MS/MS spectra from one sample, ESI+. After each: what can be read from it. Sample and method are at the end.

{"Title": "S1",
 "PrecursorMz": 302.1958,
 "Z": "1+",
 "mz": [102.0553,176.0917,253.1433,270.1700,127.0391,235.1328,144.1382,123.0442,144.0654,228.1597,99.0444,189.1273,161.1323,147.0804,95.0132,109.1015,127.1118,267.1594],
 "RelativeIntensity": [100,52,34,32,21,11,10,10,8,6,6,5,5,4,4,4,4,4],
 "ion": ["C4H8NO2+","C7H14NO4+ (C8H14O lost)","C14H21O4+ (CH7NO lost)","C14H24NO4+ (CH4O lost)","C6H7O3+ (C9H21NO2 lost)","C14H19O3+ (CH9NO2 lost)","C8H18NO+ (C7H10O4 lost)","C7H7O2+ (C8H21NO3 lost)","C6H10NO3+ (C9H18O2 lost)","C12H22NO3+ (C3H6O2 lost)","C5H7O2+","C13H17O+ (C2H11NO4 lost)","C12H17+ (C3H11NO5 lost)","C10H11O+ (C5H17NO4 lost)","C5H3O2+","C8H13+ (C7H15NO5 lost)","",""]}
Call: The ion is C15H28NO5+. Confidence 0.99. It comes off at 8.6 min.

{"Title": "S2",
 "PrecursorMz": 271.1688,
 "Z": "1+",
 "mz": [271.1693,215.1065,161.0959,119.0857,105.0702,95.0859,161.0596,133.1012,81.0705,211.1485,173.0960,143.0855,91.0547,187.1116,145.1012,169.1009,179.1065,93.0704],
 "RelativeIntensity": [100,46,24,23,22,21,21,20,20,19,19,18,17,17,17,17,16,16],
 "ion": ["C18H23O2+ precursor","C14H15O2+ (C4H8 lost)","C11H13O+ (C7H10O lost)","C9H11+ (C9H12O2 lost)","C8H9+ (C10H14O2 lost)","C7H11+ (C11H12O2 lost)","C10H9O2+ (C8H14 lost)","C10H13+ (C8H10O2 lost)","C6H9+ (C12H14O2 lost)","C16H19+ (C2H4O2 lost)","C12H13O+ (C6H10O lost)","C11H11+ (C7H12O2 lost)","C7H7+ (C11H16O2 lost)","C13H15O+ (C5H8O lost)","C11H13+ (C7H10O2 lost)","C13H13+ (C5H10O2 lost)","C11H15O2+ (C7H8 lost)","C7H9+ (C11H14O2 lost)"]}
Call: The ion is C18H23O2+. Confidence 1.00. It comes off at 8.6 min.

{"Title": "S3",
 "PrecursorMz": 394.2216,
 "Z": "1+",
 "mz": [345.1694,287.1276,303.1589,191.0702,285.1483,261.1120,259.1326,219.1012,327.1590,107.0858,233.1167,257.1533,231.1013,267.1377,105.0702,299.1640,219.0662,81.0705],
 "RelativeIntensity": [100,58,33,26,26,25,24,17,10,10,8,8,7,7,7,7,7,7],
 "ion": ["C20H25O5+ (CH7NO lost)","","C18H23O4+ (C3H9NO2 lost)","C11H11O3+","C18H21O3+ (C3H11NO3 lost)","C15H17O4+ (C6H15NO2 lost)","C16H19O3+ (C5H13NO3 lost)","C13H15O3+ (C8H17NO3 lost)","C20H23O4+ (CH9NO2 lost)","C8H11+","C14H17O3+ (C7H15NO3 lost)","C17H21O2+ (C4H11NO4 lost)","C14H15O3+ (C7H17NO3 lost)","C18H19O2+ (C3H13NO4 lost)","C8H9+","C19H23O3+ (C2H9NO3 lost)","C12H11O4+ (C9H21NO2 lost)","C6H9+"]}
Call: Likely formula C21H28O6 ([M+NH4]+, ion C21H32NO6+). Confidence 0.98. It comes off at 8.6 min.

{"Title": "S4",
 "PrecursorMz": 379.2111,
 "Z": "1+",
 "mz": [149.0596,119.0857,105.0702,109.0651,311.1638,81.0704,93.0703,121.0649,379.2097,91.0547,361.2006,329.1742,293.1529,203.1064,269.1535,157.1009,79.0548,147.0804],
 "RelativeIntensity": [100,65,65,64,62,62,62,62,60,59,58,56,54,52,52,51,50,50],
 "ion": ["C9H9O2+","C9H11+","C8H9+","C7H9O+","C20H23O3+ (CH8O3 lost)","C6H9+","C7H9+","C8H9O+","C21H31O6+ precursor","C7H7+","C21H29O5+ (H2O lost)","C20H25O4+ (CH6O2 lost)","C20H21O2+ (CH10O4 lost)","C13H15O2+ (C8H16O4 lost)","C18H21O2+ (C3H10O4 lost)","C12H13+","C6H7+","C10H11O+"]}
Call: Likely formula C21H30O6 ([M+H]+, ion C21H31O6+). Confidence 0.81. It comes off at 8.7 min.

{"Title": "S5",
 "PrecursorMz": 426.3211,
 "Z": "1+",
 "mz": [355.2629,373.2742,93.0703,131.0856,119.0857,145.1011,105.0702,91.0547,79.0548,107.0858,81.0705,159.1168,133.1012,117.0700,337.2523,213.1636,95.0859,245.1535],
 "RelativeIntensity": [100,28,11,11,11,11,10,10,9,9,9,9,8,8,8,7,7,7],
 "ion": ["C24H35O2+ (H9NO3 lost)","C24H37O3+ (2 H2O + NH3 lost)","C7H9+","C10H11+","C9H11+","C11H13+","C8H9+","C7H7+","C6H7+","C8H11+","C6H9+","C12H15+","C10H13+","","C24H33O+ (H11NO4 lost)","C16H21+","C7H11+",""]}
Call: Tentative: cholic acid (C24H40O5, [M+NH4]+), C12CC(O)C3(C)C(C(C)CCC(=O)O)CCC3C1C(O)CC1CC(O)CCC12C, or a close isomer. Compound class: Lipids and lipid-like molecules > Steroids and steroid derivatives. It comes off at 8.7 min.

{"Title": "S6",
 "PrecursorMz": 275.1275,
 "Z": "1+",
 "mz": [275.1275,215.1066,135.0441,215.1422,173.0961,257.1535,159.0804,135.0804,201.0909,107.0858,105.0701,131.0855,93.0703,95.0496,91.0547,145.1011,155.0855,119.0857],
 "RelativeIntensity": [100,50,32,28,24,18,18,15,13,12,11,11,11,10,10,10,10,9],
 "ion": ["C16H19O4+ precursor","C14H15O2+ (C2H4O2 lost)","C8H7O2+ (C8H12O2 lost)","","C12H13O+ (C4H6O3 lost)","","C11H11O+ (C5H8O3 lost)","C9H11O+ (C7H8O3 lost)","C13H13O2+ (C3H6O2 lost)","C8H11+ (C8H8O4 lost)","C8H9+ (C8H10O4 lost)","C10H11+ (C6H8O4 lost)","C7H9+ (C9H10O4 lost)","C6H7O+ (C10H12O3 lost)","C7H7+ (C9H12O4 lost)","C11H13+ (C5H6O4 lost)","C12H11+ (C4H8O4 lost)","C9H11+ (C7H8O4 lost)"]}
Call: The ion is C16H19O4+. Confidence 1.00. It comes off at 8.7 min.

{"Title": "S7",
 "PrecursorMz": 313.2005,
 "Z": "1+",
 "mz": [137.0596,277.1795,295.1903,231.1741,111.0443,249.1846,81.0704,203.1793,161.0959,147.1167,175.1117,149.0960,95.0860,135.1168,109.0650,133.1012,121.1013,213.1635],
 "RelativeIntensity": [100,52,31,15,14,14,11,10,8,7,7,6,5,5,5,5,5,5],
 "ion": ["C8H9O2+ (C9H20O3 lost)","C17H25O3+ (2 H2O lost)","C17H27O4+ (H2O lost)","C16H23O+ (CH6O4 lost)","C6H7O2+","C16H25O2+ (CH2O2 + H2O lost)","C6H9+","C15H23+ (C2H6O5 lost)","C11H13O+ (C6H16O4 lost)","C11H15+ (C6H14O5 lost)","","C10H13O+ (C7H16O4 lost)","C7H11+","C10H15+ (C7H14O5 lost)","C7H9O+","C10H13+ (C7H16O5 lost)","C9H13+ (C8H16O5 lost)","C16H21+ (CH8O5 lost)"]}
Call: The ion is C17H29O5+. Confidence 0.99. It comes off at 8.8 min.

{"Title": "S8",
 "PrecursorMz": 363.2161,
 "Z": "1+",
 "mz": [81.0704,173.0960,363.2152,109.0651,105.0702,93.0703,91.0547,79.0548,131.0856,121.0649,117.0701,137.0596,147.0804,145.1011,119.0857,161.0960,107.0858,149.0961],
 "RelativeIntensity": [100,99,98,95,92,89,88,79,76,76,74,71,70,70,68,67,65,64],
 "ion": ["C6H9+","C12H13O+ (C9H18O4 lost)","C21H31O5+ precursor","C7H9O+","C8H9+","C7H9+","C7H7+","C6H7+","C10H11+","C8H9O+","C9H9+","C8H9O2+","C10H11O+","C11H13+","C9H11+","C11H13O+","C8H11+","C10H13O+"]}
Call: Likely formula C21H30O5 ([M+H]+, ion C21H31O5+). Confidence 0.75. It comes off at 8.8 min.

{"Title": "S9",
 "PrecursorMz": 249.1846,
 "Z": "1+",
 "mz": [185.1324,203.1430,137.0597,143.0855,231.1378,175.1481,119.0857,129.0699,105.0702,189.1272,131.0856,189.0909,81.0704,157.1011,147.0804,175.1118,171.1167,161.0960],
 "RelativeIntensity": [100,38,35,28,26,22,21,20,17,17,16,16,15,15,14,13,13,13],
 "ion": ["C14H17+ (C2H8O2 lost)","C14H19O+ (C2H6O lost)","C8H9O2+ (C8H16 lost)","","","C13H19+ (C3H6O2 lost)","C9H11+ (C7H14O2 lost)","C10H9+ (C6H16O2 lost)","C8H9+ (C8H16O2 lost)","C13H17O+ (C3H8O lost)","C10H11+ (C6H14O2 lost)","","C6H9+ (C10H16O2 lost)","","C10H11O+ (C6H14O lost)","C12H15O+ (C4H10O lost)","C13H15+ (C3H10O2 lost)","C11H13O+ (C5H12O lost)"]}
Call: The ion is C16H25O2+. Confidence 1.00. It comes off at 8.8 min.

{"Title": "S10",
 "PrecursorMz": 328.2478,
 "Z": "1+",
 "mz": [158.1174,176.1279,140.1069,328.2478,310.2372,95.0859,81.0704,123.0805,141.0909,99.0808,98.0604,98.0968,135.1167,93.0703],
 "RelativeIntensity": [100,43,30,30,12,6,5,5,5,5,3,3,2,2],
 "ion": ["C8H16NO2+ (C10H18O2 lost)","C8H18NO3+ (C10H16O lost)","C8H14NO+ (C10H20O3 lost)","C18H34NO4+ precursor","C18H32NO3+ (H2O lost)","","","C8H11O+","","","","","C10H15+ (C8H19NO4 lost)",""]}
Call: [M+H]+ of C18H33NO4; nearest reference CC(C)CC1NC(=O)CCCCCCCC(C)OC(=O)CC1O, or a close isomer. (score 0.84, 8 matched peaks). It comes off at 8.8 min.

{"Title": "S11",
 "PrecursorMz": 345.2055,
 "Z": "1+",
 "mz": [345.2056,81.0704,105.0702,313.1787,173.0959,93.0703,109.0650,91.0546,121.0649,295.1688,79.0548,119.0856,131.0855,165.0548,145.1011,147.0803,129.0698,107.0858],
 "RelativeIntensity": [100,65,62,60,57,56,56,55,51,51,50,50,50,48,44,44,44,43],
 "ion": ["C21H29O4+ precursor","C6H9+","C8H9+","","C12H13O+ (C9H16O3 lost)","C7H9+","C7H9O+","C7H7+","C8H9O+","C20H23O2+ (CH6O2 lost)","C6H7+","C9H11+","C10H11+","C9H9O3+ (C12H20O lost)","C11H13+","C10H11O+ (C11H18O3 lost)","C10H9+","C8H11+"]}
Call: The ion is C21H29O4+. Confidence 1.00. It comes off at 8.8 min.

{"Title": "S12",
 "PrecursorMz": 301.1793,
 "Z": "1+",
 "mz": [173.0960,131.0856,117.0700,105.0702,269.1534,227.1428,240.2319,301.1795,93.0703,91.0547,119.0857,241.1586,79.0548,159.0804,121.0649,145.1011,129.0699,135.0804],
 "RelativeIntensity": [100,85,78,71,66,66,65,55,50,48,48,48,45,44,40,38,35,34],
 "ion": ["C12H13O+ (C7H12O2 lost)","C10H11+ (C9H14O3 lost)","C9H9+ (C10H16O3 lost)","C8H9+ (C11H16O3 lost)","C18H21O2+ (CH4O lost)","C16H19O+ (C3H6O2 lost)","","C19H25O3+ precursor","C7H9+","C7H7+","C9H11+ (C10H14O3 lost)","C17H21O+ (C2H4O2 lost)","C6H7+","C11H11O+ (C8H14O2 lost)","C8H9O+ (C11H16O2 lost)","C11H13+ (C8H12O3 lost)","C10H9+ (C9H16O3 lost)","C9H11O+ (C10H14O2 lost)"]}
Call: The ion is C19H25O3+. Confidence 1.00. It comes off at 8.8 min.

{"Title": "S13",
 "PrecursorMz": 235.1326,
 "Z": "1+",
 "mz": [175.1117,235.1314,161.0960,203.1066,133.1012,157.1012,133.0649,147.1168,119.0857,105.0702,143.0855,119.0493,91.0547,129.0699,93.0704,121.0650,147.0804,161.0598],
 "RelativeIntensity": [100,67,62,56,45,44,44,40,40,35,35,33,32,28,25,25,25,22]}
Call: No annotation. It comes off at 8.8 min.

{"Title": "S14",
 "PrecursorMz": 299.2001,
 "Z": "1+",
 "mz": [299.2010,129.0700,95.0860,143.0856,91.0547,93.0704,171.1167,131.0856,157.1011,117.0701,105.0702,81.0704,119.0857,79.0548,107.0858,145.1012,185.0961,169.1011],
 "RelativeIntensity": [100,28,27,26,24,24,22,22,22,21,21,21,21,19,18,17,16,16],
 "ion": ["C20H27O2+ precursor","C10H9+ (C10H18O2 lost)","C7H11+","C11H11+ (C9H16O2 lost)","C7H7+","C7H9+","C13H15+ (C7H12O2 lost)","C10H11+ (C10H16O2 lost)","C12H13+ (C8H14O2 lost)","C9H9+ (C11H18O2 lost)","C8H9+ (C12H18O2 lost)","C6H9+","C9H11+ (C11H16O2 lost)","C6H7+","C8H11+ (C12H16O2 lost)","C11H13+ (C9H14O2 lost)","C13H13O+ (C7H14O lost)","C13H13+ (C7H14O2 lost)"]}
Call: The ion is C20H27O2+. Confidence 1.00. It comes off at 8.8 min.

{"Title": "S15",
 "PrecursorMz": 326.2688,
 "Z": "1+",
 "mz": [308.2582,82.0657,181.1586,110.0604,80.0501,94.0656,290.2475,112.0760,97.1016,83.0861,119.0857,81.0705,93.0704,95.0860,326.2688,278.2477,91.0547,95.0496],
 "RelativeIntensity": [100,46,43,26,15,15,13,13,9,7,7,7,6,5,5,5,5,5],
 "ion": ["C19H34NO2+ (H2O lost)","C5H8N+","C12H21O+ (C7H15NO2 lost)","C6H8NO+","C5H6N+","C6H8N+","C19H32NO+ (2 H2O lost)","C6H10NO+","C7H13+","C6H11+","C9H11+","C6H9+","C7H9+","C7H11+","C19H36NO3+ precursor","C18H32NO+ (CH4O2 lost)","C7H7+","C6H7O+"]}
Call: The ion is C19H36NO3+. Confidence 0.99. It comes off at 8.9 min.

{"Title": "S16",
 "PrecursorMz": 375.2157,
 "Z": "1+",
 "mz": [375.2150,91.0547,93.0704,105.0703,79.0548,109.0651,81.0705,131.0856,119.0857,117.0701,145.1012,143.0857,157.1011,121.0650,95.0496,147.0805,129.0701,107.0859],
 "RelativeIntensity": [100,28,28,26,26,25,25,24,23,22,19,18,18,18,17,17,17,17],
 "ion": ["C22H31O5+ precursor","C7H7+","C7H9+","C8H9+","C6H7+","C7H9O+","C6H9+","C10H11+","C9H11+","C9H9+","C11H13+","C11H11+","C12H13+","C8H9O+","C6H7O+","C10H11O+","C10H9+","C8H11+"]}
Call: The ion is C22H31O5+. Confidence 1.00. It comes off at 8.9 min.

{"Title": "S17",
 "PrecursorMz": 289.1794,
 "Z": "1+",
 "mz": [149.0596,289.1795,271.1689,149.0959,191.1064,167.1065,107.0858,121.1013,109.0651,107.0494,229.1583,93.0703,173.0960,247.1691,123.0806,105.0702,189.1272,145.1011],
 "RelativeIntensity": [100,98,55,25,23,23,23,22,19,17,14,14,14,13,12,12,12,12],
 "ion": ["C9H9O2+ (C9H16O lost)","C18H25O3+ precursor","C18H23O2+ (H2O lost)","C10H13O+ (C8H12O2 lost)","C12H15O2+ (C6H10O lost)","C10H15O2+ (C8H10O lost)","C8H11+ (C10H14O3 lost)","C9H13+ (C9H12O3 lost)","C7H9O+ (C11H16O2 lost)","C7H7O+ (C11H18O2 lost)","C16H21O+ (C2H4O2 lost)","C7H9+ (C11H16O3 lost)","C12H13O+ (C6H12O2 lost)","C16H23O2+ (C2H2O lost)","C8H11O+ (C10H14O2 lost)","C8H9+ (C10H16O3 lost)","C13H17O+ (C5H8O2 lost)","C11H13+ (C7H12O3 lost)"]}
Call: The ion is C18H25O3+. Confidence 1.00. It comes off at 9.0 min.

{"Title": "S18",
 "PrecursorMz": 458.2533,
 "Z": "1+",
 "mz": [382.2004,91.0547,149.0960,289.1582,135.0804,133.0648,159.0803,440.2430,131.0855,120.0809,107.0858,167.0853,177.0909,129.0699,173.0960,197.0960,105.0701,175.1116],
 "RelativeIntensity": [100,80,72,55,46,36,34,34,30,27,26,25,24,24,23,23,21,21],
 "ion": ["C23H28NO4+ (C3H8O2 lost)","C7H7+","C10H13O+","","C9H11O+","C9H9O+","C11H11O+","C26H34NO5+ (H2O lost)","C10H11+","C8H10N+","C8H11+","C13H11+","C11H13O2+","C10H9+","C12H13O+","C14H13O+","C8H9+","C12H15O+"]}
Call: The ion is C26H36NO6+. Confidence 0.99. It comes off at 9.0 min.

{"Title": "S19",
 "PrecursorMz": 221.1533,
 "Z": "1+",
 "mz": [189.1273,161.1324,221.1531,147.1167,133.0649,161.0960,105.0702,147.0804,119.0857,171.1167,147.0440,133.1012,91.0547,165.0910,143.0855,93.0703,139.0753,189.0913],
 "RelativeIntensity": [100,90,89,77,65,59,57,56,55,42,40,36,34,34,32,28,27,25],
 "ion": ["C13H17O+ (CH4O lost)","C12H17+ (C2H4O2 lost)","C14H21O2+ precursor","C11H15+ (C3H6O2 lost)","C9H9O+ (C5H12O lost)","C11H13O+ (C3H8O lost)","C8H9+ (C6H12O2 lost)","C10H11O+ (C4H10O lost)","C9H11+ (C5H10O2 lost)","C13H15+ (CH6O2 lost)","","C10H13+ (C4H8O2 lost)","C7H7+ (C7H14O2 lost)","C10H13O2+ (C4H8 lost)","C11H11+ (C3H10O2 lost)","C7H9+ (C7H12O2 lost)","C8H11O2+ (C6H10 lost)",""]}
Call: The ion is C14H21O2+. Confidence 1.00. It comes off at 9.0 min.

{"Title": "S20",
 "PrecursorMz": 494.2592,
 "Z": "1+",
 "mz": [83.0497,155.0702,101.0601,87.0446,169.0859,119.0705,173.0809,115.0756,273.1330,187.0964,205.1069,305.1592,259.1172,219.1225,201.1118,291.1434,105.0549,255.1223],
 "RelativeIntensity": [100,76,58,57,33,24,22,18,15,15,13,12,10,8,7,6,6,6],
 "ion": ["C5H7O+","C8H11O3+","C5H9O2+","C4H7O2+","C9H13O3+","C5H11O3+","C8H13O4+","C6H11O2+","C13H21O6+","C9H15O4+","C9H17O5+","C14H25O7+ (C8H15NO4 lost)","C12H19O6+","C10H19O5+","C10H17O4+","C13H23O7+","C4H9O3+","C13H19O5+"]}
Call: Likely formula C22H36O11 ([M+NH4]+, ion C22H40NO11+). Likely class: Carboxylic acids and derivatives. Confidence 1.00. It comes off at 9.0 min.

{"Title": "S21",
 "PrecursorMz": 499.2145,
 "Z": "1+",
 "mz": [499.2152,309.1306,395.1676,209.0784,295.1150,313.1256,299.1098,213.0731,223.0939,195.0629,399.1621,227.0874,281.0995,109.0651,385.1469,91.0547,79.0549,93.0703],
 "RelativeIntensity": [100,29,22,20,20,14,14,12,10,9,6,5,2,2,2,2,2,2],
 "ion": ["C22H36NaO11+ precursor","C14H22NaO6+ (C8H14O5 lost)","C18H28NaO8+ (C4H8O3 lost)","C9H14NaO4+","C13H20NaO6+","C13H22NaO7+ (C9H14O4 lost)","C12H20NaO7+","C8H14NaO5+","C10H16NaO4+","C8H12NaO4+","C17H28NaO9+ (C5H8O2 lost)","","C12H18NaO6+","C7H9O+","C16H26NaO9+ (C6H10O2 lost)","C7H7+","C6H7+","C7H9+"]}
Call: Likely formula C22H36O11 ([M+Na]+, ion C22H36NaO11+). Confidence 0.97. It comes off at 9.0 min.

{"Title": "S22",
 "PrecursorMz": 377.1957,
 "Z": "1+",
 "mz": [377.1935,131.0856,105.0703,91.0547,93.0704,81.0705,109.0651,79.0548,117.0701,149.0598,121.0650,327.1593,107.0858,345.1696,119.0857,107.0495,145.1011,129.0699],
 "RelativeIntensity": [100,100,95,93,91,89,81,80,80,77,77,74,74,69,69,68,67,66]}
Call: Unknown. It comes off at 9.0 min.

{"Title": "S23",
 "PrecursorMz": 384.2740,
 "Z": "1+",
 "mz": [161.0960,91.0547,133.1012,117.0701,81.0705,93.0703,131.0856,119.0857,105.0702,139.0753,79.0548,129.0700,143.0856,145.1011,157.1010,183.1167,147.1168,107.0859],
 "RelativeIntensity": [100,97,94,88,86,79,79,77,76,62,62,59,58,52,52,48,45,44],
 "ion": ["C11H13O+","C7H7+","C10H13+","C9H9+","C6H9+","C7H9+","C10H11+","C9H11+","C8H9+","C8H11O2+","C6H7+","C10H9+","C11H11+","C11H13+","C12H13+","C14H15+","C11H15+","C8H11+"]}
Call: Likely formula C21H34O5 ([M+NH4]+, ion C21H38NO5+). Confidence 0.95. It comes off at 9.1 min.

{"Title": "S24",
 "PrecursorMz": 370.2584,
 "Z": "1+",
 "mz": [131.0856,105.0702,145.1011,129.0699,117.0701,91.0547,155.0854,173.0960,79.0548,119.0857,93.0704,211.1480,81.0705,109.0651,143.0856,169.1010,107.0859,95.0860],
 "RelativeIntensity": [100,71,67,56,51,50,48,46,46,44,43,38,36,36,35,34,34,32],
 "ion": ["C10H11+","C8H9+","C11H13+","C10H9+","C9H9+","C7H7+","C12H11+","C12H13O+ (C8H23NO4 lost)","C6H7+","C9H11+","C7H9+","","C6H9+","C7H9O+","C11H11+","C13H13+","C8H11+","C7H11+"]}
Call: Likely formula C20H32O5 ([M+NH4]+, ion C20H36NO5+). Confidence 0.95. It comes off at 9.1 min.

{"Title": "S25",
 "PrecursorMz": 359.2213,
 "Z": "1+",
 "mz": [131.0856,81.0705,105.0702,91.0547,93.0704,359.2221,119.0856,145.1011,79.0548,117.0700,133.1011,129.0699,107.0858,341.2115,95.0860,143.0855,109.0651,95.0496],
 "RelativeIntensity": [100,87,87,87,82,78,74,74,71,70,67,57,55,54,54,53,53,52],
 "ion": ["C10H11+","C6H9+","C8H9+","C7H7+","C7H9+","C22H31O4+ precursor","C9H11+","C11H13+","C6H7+","C9H9+","C10H13+","C10H9+","C8H11+","C22H29O3+ (H2O lost)","C7H11+","C11H11+","C7H9O+","C6H7O+"]}
Call: Likely formula C22H30O4 ([M+H]+, ion C22H31O4+). Confidence 0.94. It comes off at 9.1 min.
Structure candidates for C22H30O4 [M+H]+, most likely first: Canrenoic acid, CC12CCC(=O)C=C1C=CC1C2CCC2(C)C1CCC2(O)CCC(=O)O: 0.23; 13-epi-13-J4-NeuroP, CCC1C(=O)C=CC1C=CC(O)CC=CCC=CCC=CCCC(=O)O: 0.04; something else: 0.73

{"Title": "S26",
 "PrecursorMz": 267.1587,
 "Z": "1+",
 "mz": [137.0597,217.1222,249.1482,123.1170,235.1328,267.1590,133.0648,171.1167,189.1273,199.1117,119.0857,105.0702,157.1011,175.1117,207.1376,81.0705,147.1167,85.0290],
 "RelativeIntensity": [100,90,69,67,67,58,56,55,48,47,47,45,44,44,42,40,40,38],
 "ion": ["C8H9O2+ (C7H14O2 lost)","C14H17O2+ (CH6O2 lost)","C15H21O3+ (H2O lost)","C9H15+ (C6H8O4 lost)","C14H19O3+ (CH4O lost)","C15H23O4+ precursor","C9H9O+ (C6H14O3 lost)","C13H15+ (C2H8O4 lost)","C13H17O+ (C2H6O3 lost)","C14H15O+ (CH8O3 lost)","C9H11+ (C6H12O4 lost)","C8H9+ (C7H14O4 lost)","C12H13+ (C3H10O4 lost)","C12H15O+ (C3H8O3 lost)","C13H19O2+ (C2H4O2 lost)","C6H9+ (C9H14O4 lost)","C11H15+ (C4H8O4 lost)","C4H5O2+ (C11H18O2 lost)"]}
Call: The ion is C15H23O4+. Confidence 1.00. It comes off at 9.1 min.

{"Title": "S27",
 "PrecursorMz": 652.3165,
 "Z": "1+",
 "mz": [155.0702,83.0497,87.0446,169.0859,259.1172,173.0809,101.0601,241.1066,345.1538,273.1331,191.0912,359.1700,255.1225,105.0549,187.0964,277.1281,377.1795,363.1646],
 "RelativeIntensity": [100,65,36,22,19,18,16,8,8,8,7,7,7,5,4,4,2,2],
 "ion": ["C8H11O3+","C5H7O+","C4H7O2+","C9H13O3+","C12H19O6+","C8H13O4+","C5H9O2+","C12H17O5+","C16H25O8+","C13H21O6+","C8H15O5+","C17H27O8+","C13H19O5+","C4H9O3+","C9H15O4+","C12H21O7+","",""]}
Call: Likely formula C29H46O15 ([M+NH4]+, ion C29H50NO15+). Likely class: Carboxylic acids and derivatives. Confidence 0.99. It comes off at 9.2 min.

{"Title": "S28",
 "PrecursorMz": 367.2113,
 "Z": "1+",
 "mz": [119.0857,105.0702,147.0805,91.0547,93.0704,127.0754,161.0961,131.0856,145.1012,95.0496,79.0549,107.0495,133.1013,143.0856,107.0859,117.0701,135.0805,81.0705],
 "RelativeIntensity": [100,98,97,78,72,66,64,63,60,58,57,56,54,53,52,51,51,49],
 "ion": ["C9H11+","C8H9+","C10H11O+","C7H7+","C7H9+","C7H11O2+","C11H13O+","C10H11+","C11H13+","C6H7O+","C6H7+","C7H7O+","C10H13+","C11H11+","C8H11+","C9H9+","C9H11O+","C6H9+"]}
Call: Likely formula C20H30O6 ([M+H]+, ion C20H31O6+). Confidence 0.85. It comes off at 9.2 min.

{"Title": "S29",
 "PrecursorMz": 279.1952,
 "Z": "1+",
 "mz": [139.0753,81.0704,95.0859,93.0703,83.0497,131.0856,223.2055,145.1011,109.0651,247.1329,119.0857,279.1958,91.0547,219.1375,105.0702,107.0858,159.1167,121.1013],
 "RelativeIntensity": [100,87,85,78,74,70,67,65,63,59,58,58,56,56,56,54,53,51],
 "ion": ["C8H11O2+ (C9H16O lost)","C6H9+ (C11H18O3 lost)","C7H11+ (C10H16O3 lost)","C7H9+ (C10H18O3 lost)","C5H7O+ (C12H20O2 lost)","C10H11+ (C7H16O3 lost)","C15H27O+ (C2O2 lost)","C11H13+ (C6H14O3 lost)","C7H9O+ (C10H18O2 lost)","","C9H11+ (C8H16O3 lost)","C17H27O3+ precursor","C7H7+ (C10H20O3 lost)","C14H19O2+ (C3H8O lost)","C8H9+ (C9H18O3 lost)","C8H11+ (C9H16O3 lost)","C12H15+ (C5H12O3 lost)","C9H13+ (C8H14O3 lost)"]}
Call: The ion is best explained as C17H27O3+. It comes off at 9.2 min.

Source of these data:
Source given for the study: environmental samples
Acquired on: Q Exactive
Study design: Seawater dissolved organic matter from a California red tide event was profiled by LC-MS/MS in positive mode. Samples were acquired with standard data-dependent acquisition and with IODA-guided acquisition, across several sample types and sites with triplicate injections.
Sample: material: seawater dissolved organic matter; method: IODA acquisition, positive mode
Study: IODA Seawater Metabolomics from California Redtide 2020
Tags: DOM, Redtide, California, IODA, DDA, LC-MS/MS
